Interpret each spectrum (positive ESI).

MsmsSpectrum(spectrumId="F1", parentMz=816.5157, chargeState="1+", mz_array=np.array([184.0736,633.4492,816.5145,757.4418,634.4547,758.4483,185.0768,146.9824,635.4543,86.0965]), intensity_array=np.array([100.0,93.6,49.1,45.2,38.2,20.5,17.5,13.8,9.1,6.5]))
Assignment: The ion is C44H76NNaO9P+. Confidence 0.93. RT 517 s.
Peak formulas, by exact mass: 86.0965 C5H12N+ | 146.9824 C2H5NaO4P+ | 757.4418 C41H67NaO9P+ (C3H9N lost) | 758.4483 C41H68NaO9P+• | 816.5145 precursor

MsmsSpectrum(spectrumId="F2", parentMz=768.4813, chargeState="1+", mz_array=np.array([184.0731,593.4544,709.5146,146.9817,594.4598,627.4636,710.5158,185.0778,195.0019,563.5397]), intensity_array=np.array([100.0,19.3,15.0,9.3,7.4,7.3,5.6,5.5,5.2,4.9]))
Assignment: The ion is C41H71NO10P+. Class: Glycerophospholipids. Confidence 0.94. RT 518 s.
Peak formulas, by exact mass: 184.0731 C5H15NO4P+

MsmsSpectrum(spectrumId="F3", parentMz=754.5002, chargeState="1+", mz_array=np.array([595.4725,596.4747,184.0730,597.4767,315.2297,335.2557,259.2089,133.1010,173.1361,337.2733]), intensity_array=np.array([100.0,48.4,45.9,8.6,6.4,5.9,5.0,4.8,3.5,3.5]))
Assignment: The ion is C41H73NO9P+. Class: Glycerophospholipids. Confidence 0.92. RT 532 s.
Peak formulas, by exact mass: 133.1010 C10H13+ | 184.0730 C5H15NO4P+ | 595.4725 C39H63O4+

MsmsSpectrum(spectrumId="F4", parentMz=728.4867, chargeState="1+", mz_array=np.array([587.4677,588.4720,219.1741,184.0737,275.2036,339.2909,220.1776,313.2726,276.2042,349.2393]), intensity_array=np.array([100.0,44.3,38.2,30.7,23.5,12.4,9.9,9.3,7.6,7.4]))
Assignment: The ion is C39H71NO9P+. Class: Glycerophospholipids. Confidence 0.97. RT 561 s.
Peak formulas, by exact mass: 184.0737 C5H15NO4P+ | 219.1741 C15H23O+ | 313.2726 C19H37O3+ | 339.2909 C24H37N+• | 587.4677 C37H63O5+

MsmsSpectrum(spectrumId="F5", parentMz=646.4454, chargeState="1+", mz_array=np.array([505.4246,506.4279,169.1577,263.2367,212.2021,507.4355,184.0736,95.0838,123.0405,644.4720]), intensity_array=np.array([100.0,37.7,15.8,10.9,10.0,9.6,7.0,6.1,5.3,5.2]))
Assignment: The ion is best explained as C34H65NO8P+. RT 564 s.
Peak formulas, by exact mass: 169.1577 C11H21O+ | 184.0736 C5H15NO4P+ | 263.2367 C18H31O+ | 505.4246 C32H57O4+

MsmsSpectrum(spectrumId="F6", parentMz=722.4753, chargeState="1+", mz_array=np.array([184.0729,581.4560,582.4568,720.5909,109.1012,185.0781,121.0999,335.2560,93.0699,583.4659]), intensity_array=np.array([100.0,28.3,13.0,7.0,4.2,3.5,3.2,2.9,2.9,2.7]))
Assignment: The ion is C40H69NO8P+. Class: Glycerophospholipids. Confidence 0.93. RT 570 s.
Peak formulas, by exact mass: 109.1012 C8H13+ | 184.0729 C5H15NO4P+ | 581.4560 C38H61O4+

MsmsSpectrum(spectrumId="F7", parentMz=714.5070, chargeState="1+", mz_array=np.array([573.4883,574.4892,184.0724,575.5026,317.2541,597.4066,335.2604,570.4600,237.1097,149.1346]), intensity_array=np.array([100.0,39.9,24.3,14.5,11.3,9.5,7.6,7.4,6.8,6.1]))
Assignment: The ion is C39H73NO8P+. Class: Glycerophospholipids. Confidence 1.00. RT 573 s.
Peak formulas, by exact mass: 184.0724 C5H15NO4P+ | 573.4883 C37H65O4+ | 575.5026 C37H67O4+ | 597.4066 C37H58O4P+

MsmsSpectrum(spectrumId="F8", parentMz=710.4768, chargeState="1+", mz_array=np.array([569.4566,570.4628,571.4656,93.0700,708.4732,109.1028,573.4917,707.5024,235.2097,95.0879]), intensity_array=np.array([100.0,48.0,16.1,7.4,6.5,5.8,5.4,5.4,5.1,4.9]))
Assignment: phosphatidylethanolamine; PE 34:5; C39H68NO8P; [M+H]+. RT 576 s.
Peak formulas, by exact mass: 93.0700 C7H9+ | 569.4566 C37H61O4+

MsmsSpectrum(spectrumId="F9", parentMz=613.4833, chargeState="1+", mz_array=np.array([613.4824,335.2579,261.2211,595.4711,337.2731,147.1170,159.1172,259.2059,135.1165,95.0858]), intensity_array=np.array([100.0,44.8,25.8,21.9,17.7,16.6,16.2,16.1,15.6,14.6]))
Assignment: The ion is C39H65O5+. Class: Glycerolipids. Confidence 1.00. RT 578 s.
Peak formulas, by exact mass: 95.0858 C7H11+ | 135.1165 C10H15+ | 147.1170 C11H15+ | 159.1172 C12H15+ | 259.2059 C18H27O+ | 261.2211 C18H29O+ | 335.2579 C21H35O3+ | 337.2731 C21H37O3+ | 595.4711 C39H63O4+ (H2O lost) | 613.4824 precursor

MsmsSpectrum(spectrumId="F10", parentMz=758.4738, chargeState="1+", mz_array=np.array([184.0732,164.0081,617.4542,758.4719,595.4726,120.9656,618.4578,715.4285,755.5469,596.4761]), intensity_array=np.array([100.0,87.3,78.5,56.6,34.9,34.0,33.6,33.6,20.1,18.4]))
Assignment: The ion is C41H70NNaO8P+. Class: Glycerophospholipids. Confidence 0.92. RT 584 s.
Peak formulas, by exact mass: 164.0081 C2H8NNaO4P+ | 595.4726 C39H63O4+ | 715.4285 C39H65NaO8P+ (C2H5N lost) | 758.4719 precursor

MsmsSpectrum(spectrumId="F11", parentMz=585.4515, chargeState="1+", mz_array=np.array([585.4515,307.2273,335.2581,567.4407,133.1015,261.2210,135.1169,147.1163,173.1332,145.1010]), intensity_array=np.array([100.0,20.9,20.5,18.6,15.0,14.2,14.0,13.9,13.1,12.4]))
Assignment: The ion is C37H61O5+. Class: Glycerolipids. Confidence 1.00. RT 588 s.
Peak formulas, by exact mass: 133.1015 C10H13+ | 135.1169 C10H15+ | 145.1010 C11H13+ | 147.1163 C11H15+ | 173.1332 C13H17+ | 261.2210 C18H29O+ | 307.2273 C19H31O3+ | 335.2581 C21H35O3+ | 567.4407 C37H59O4+ (H2O lost) | 585.4515 precursor

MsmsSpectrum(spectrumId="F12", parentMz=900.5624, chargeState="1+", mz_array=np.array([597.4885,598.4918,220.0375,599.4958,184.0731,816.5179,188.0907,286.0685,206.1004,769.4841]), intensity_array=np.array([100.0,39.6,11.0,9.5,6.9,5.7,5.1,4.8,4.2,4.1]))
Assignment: C47H83NO13P+; most likely C47H82NO13P as [M+H]+. No structure assigned. Class: Glycerophospholipids. Confidence 0.97. RT 592 s.
Peak formulas, by exact mass: 184.0731 C5H15NO4P+ | 188.0907 C8H14NO4+ | 220.0375 C7H11NO5P+ | 286.0685 C8H17NO8P+ | 597.4885 C39H65O4+ | 769.4841 C38H74O13P+ | 816.5179 C46H75NO9P+ (CH8O4 lost)

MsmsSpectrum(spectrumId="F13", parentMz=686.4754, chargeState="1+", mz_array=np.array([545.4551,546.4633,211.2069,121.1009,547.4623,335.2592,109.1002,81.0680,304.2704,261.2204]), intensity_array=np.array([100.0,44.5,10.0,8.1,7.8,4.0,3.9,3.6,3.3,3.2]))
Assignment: Fragments are those of a phosphatidylethanolamine. Mass fits PE 32:3, C37H68NO8P, as [M+H]+. RT 594 s.
Peak formulas, by exact mass: 121.1009 C9H13+ | 545.4551 C35H61O4+ | 546.4633 C31H65NO4P+

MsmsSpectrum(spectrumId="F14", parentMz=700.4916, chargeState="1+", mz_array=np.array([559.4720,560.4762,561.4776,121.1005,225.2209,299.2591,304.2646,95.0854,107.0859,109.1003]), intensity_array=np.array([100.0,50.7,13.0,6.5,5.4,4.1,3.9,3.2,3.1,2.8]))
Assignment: PE 33:3, C38H70NO8P, [M+H]+; phosphatidylethanolamine by its class-specific fragments. RT 616 s.
Peak formulas, by exact mass: 121.1005 C9H13+ | 225.2209 C15H29O+ | 559.4720 C36H63O4+

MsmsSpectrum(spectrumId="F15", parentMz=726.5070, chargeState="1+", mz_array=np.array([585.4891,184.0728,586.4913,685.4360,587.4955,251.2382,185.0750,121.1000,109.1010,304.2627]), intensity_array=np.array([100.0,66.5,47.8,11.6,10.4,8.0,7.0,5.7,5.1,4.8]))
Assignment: The ion is C40H73NO8P+. Confidence 0.99. RT 625 s.
Peak formulas, by exact mass: 109.1010 C8H13+ | 184.0728 C5H15NO4P+ | 304.2627 C20H34NO+

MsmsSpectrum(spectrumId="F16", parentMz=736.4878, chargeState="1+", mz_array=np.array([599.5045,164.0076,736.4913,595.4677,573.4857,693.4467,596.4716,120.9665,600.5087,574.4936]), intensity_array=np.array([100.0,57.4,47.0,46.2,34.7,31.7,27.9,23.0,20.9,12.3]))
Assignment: C39H72NNaO8P+; most likely C39H72NO8P as [M+Na]+. No structure assigned. Confidence 0.97. RT 683 s.
Peak formulas, by exact mass: 164.0076 C2H8NNaO4P+ | 595.4677 C37H64NaO4+ | 693.4467 C37H67NaO8P+ (C2H5N lost) | 736.4913 precursor

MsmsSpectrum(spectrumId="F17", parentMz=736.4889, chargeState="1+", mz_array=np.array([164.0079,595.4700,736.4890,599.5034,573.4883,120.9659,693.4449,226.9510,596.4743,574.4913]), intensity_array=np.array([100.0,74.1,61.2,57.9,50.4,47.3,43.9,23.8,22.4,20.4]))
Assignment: C39H72NNaO8P+; most likely C39H72NO8P as [M+Na]+. No structure assigned. Class: Glycerophospholipids. Confidence 0.98. RT 790 s.
Peak formulas, by exact mass: 164.0079 C2H8NNaO4P+ | 573.4883 C37H65O4+ | 693.4449 C37H67NaO8P+ (C2H5N lost) | 736.4890 precursor

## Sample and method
Source given for the study: food metagenome
Mass spectrometer: maXis
Preparation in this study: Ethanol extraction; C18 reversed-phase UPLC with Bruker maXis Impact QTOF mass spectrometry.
Sample: material: food; method: C18 RP-UPLC, Bruker maXis Impact QTOF; extract: ethanol
Data set: ONR - Human Diet - QTOF
Repository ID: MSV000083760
